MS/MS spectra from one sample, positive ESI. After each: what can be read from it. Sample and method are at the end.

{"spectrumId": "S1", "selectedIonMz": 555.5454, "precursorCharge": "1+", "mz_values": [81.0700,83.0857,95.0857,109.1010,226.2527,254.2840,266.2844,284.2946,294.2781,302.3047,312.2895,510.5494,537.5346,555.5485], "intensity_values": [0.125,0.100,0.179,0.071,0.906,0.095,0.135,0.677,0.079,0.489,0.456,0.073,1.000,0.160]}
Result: Likely formula C34H70N2O3 ([M+H]+, ion C34H71N2O3+). Confidence 0.94. Retention 570 s.
Annotated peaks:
  81.0700: C6H9+
  83.0857: C6H11+
  95.0857: C7H11+
  109.1010: C8H13+
  226.2527: C15H32N+
  254.2840: C17H36N+
  266.2844: C18H36N+
  284.2946: C18H38NO+
  294.2781: C19H36NO+
  302.3047: C18H40NO2+
  312.2895: C19H38NO2+
  537.5346: C34H69N2O2+
  555.5485: precursor

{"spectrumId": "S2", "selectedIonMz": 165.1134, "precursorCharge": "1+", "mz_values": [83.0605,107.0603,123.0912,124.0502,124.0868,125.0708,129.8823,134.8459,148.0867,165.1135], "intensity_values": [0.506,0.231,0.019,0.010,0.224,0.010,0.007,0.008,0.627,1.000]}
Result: The ion is C8H13N4+. Confidence 1.00. Retention 571 s.
Annotated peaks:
  83.0605: C4H7N2+
  107.0603: C6H7N2+
  124.0868: C6H10N3+
  148.0867: C8H10N3+
  165.1135: precursor

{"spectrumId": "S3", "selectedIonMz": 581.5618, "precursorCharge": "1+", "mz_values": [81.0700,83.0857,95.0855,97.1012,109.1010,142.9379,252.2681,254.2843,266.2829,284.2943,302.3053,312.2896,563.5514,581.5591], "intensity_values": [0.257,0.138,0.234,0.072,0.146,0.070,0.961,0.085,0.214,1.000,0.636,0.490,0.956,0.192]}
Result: The ion is C36H73N2O3+. Confidence 0.99. Retention 573 s.
Annotated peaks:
  81.0700: C6H9+
  83.0857: C6H11+
  95.0855: C7H11+
  97.1012: C7H13+
  109.1010: C8H13+
  252.2681: C17H34N+
  254.2843: C17H36N+
  284.2943: C18H38NO+
  302.3053: C18H40NO2+
  312.2896: C19H38NO2+
  563.5514: C36H71N2O2+
  581.5591: precursor

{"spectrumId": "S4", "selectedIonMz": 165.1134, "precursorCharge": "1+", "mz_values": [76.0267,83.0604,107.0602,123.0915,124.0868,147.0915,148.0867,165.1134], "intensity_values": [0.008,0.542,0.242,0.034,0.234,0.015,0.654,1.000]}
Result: The ion is C8H13N4+. Confidence 1.00. Retention 577 s.
Annotated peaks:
  83.0604: C4H7N2+
  107.0602: C6H7N2+
  123.0915: C7H11N2+
  124.0868: C6H10N3+
  148.0867: C8H10N3+
  165.1134: precursor

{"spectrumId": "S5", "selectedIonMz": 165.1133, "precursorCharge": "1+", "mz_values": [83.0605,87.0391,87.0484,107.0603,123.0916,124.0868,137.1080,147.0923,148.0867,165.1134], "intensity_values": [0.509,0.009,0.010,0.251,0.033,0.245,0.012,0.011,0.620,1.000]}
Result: The ion is C8H13N4+. Confidence 1.00. Retention 583 s.
Annotated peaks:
  83.0605: C4H7N2+
  107.0603: C6H7N2+
  123.0916: C7H11N2+
  124.0868: C6H10N3+
  148.0867: C8H10N3+
  165.1134: precursor

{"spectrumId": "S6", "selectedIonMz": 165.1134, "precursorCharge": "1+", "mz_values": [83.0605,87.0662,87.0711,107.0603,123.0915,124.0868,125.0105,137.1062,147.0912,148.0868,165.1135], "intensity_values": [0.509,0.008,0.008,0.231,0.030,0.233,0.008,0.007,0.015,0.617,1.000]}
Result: The ion is C8H13N4+. Confidence 1.00. Retention 588 s.
Annotated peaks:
  83.0605: C4H7N2+
  107.0603: C6H7N2+
  123.0915: C7H11N2+
  124.0868: C6H10N3+
  148.0868: C8H10N3+
  165.1135: precursor

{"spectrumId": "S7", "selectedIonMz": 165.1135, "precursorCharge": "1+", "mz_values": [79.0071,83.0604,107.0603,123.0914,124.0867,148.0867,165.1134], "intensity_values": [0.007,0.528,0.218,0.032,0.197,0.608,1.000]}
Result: The ion is C8H13N4+. Confidence 1.00. Retention 593 s.
Annotated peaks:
  83.0604: C4H7N2+
  107.0603: C6H7N2+
  123.0914: C7H11N2+
  124.0867: C6H10N3+
  148.0867: C8H10N3+
  165.1134: precursor

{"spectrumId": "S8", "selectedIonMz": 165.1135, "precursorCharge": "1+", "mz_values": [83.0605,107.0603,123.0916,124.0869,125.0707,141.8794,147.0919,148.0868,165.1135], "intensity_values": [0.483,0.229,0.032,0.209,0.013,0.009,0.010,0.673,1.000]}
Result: The ion is C8H13N4+. Confidence 1.00. Retention 599 s.
Annotated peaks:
  83.0605: C4H7N2+
  107.0603: C6H7N2+
  123.0916: C7H11N2+
  124.0869: C6H10N3+
  148.0868: C8H10N3+
  165.1135: precursor

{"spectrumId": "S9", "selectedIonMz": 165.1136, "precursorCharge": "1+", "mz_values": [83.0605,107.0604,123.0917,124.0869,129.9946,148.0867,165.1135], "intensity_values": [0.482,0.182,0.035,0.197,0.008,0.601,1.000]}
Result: The ion is C8H13N4+. Confidence 1.00. Retention 604 s.
Annotated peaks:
  83.0605: C4H7N2+
  107.0604: C6H7N2+
  123.0917: C7H11N2+
  124.0869: C6H10N3+
  148.0867: C8H10N3+
  165.1135: precursor

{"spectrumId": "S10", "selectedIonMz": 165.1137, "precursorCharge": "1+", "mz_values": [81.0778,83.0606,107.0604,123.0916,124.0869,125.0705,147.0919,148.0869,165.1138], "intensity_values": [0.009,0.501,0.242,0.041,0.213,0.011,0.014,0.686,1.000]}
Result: The ion is C8H13N4+. Confidence 1.00. Retention 614 s.
Annotated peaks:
  83.0606: C4H7N2+
  107.0604: C6H7N2+
  123.0916: C7H11N2+
  124.0869: C6H10N3+
  148.0869: C8H10N3+
  165.1138: precursor

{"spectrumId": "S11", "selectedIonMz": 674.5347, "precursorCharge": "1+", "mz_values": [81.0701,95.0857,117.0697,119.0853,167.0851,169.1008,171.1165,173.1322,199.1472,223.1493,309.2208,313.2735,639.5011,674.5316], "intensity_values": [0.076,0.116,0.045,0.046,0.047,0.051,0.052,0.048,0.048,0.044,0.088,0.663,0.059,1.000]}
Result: The ion is C39H73NNaO6+. Another ion of the same compound would help confirm this. Confidence 0.95. Retention 627 s.
Annotated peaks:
  81.0701: C6H9+
  95.0857: C7H11+
  117.0697: C9H9+
  119.0853: C9H11+
  167.0851: C13H11+
  169.1008: C13H13+
  171.1165: C13H15+
  173.1322: C13H17+
  199.1472: C15H19+
  309.2208: C22H29O+
  313.2735: C19H37O3+
  674.5316: precursor

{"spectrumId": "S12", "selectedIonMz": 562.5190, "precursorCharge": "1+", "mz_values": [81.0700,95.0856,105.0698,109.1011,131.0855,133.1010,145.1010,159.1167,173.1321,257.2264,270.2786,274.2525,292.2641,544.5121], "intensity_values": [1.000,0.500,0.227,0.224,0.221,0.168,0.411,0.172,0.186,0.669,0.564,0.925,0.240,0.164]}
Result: [M+H]+ of Cer 36:3;O2, C36H67NO3. Confidence 0.94. Retention 661 s.
Annotated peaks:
  81.0700: C6H9+
  95.0856: C7H11+
  105.0698: C8H9+
  109.1011: C8H13+
  131.0855: C10H11+
  133.1010: C10H13+
  145.1010: C11H13+
  159.1167: C12H15+
  173.1321: C13H17+
  257.2264: C19H29+
  270.2786: C17H36NO+
  274.2525: C19H32N+
  292.2641: C19H34NO+

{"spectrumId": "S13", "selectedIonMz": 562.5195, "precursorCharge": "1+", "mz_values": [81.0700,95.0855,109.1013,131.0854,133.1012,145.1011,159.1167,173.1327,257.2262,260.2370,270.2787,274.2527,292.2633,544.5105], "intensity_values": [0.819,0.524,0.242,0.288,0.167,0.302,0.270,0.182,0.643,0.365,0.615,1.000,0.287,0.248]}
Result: [M+H]+ of Cer 36:3;O2, C36H67NO3. Confidence 0.94. Retention 672 s.
Annotated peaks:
  81.0700: C6H9+
  95.0855: C7H11+
  109.1013: C8H13+
  131.0854: C10H11+
  133.1012: C10H13+
  145.1011: C11H13+
  159.1167: C12H15+
  173.1327: C13H17+
  257.2262: C19H29+
  260.2370: C18H30N+
  270.2787: C17H36NO+
  274.2527: C19H32N+
  292.2633: C19H34NO+
  544.5105: C36H66NO2+

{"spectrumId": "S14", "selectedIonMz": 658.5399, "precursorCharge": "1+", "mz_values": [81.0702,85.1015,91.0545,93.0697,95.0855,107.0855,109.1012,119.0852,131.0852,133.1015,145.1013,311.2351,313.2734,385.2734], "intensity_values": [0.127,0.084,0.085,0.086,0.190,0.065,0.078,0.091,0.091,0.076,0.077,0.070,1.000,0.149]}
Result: Level 3: C41H68O5 | [M+NH4]+ | DG 16:0_22:6 or isomer. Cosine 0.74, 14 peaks. Retention 701 s.
Annotated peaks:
  91.0545: C7H7+
  93.0697: C7H9+
  95.0855: C7H11+
  107.0855: C8H11+
  109.1012: C8H13+
  119.0852: C9H11+
  131.0852: C10H11+
  133.1015: C10H13+
  145.1013: C11H13+
  313.2734: C19H37O3+
  385.2734: C25H37O3+

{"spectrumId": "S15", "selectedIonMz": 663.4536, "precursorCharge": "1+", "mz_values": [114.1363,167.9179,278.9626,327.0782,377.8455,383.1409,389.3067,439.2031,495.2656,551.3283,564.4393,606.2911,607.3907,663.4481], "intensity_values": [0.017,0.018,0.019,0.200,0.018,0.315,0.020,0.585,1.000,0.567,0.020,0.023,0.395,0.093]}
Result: [M+H]+ of Tris(2,4-di-tert-butylphenyl)phosphate (C42H63O4P); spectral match. CC(C)(C)c1ccc(OP(=O)(Oc2ccc(C(C)(C)C)cc2C(C)(C)C)Oc2ccc(C(C)(C)C)cc2C(C)(C)C)c(C(C)(C)C)c1. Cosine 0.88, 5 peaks. Retention 711 s.
Annotated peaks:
  383.1409: C22H24O4P+
  439.2031: C26H32O4P+
  495.2656: C30H40O4P+
  551.3283: C34H48O4P+
  607.3907: C38H56O4P+
  663.4481: precursor

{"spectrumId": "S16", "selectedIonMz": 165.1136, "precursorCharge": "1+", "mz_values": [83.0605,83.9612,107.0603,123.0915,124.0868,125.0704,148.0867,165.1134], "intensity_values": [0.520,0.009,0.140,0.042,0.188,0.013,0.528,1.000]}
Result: The ion is C8H13N4+. Confidence 1.00. Retention 793 s.
Annotated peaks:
  83.0605: C4H7N2+
  107.0603: C6H7N2+
  123.0915: C7H11N2+
  124.0868: C6H10N3+
  148.0867: C8H10N3+
  165.1134: precursor

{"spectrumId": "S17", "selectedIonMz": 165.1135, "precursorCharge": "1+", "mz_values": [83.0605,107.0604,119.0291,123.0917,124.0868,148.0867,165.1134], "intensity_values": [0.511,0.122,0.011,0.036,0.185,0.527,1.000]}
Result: The ion is C8H13N4+. Confidence 1.00. Retention 809 s.
Annotated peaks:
  83.0605: C4H7N2+
  107.0604: C6H7N2+
  123.0917: C7H11N2+
  124.0868: C6H10N3+
  148.0867: C8H10N3+
  165.1134: precursor

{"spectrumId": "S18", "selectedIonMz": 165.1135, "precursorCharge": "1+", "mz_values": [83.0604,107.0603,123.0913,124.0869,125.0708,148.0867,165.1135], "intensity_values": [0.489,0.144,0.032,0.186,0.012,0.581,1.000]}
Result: The ion is C8H13N4+. Confidence 1.00. Retention 820 s.
Annotated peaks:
  83.0604: C4H7N2+
  107.0603: C6H7N2+
  123.0913: C7H11N2+
  124.0869: C6H10N3+
  148.0867: C8H10N3+
  165.1135: precursor

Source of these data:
Sample origin: Tunicata
Acquired on: 6545 Q-TOF LC/MS
Study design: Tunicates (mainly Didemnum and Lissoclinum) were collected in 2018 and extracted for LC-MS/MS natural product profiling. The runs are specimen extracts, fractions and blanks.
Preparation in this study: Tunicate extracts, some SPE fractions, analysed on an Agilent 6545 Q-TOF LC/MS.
Material: tunicate
Method: Agilent 6545 Q-TOF LC/MS
Project: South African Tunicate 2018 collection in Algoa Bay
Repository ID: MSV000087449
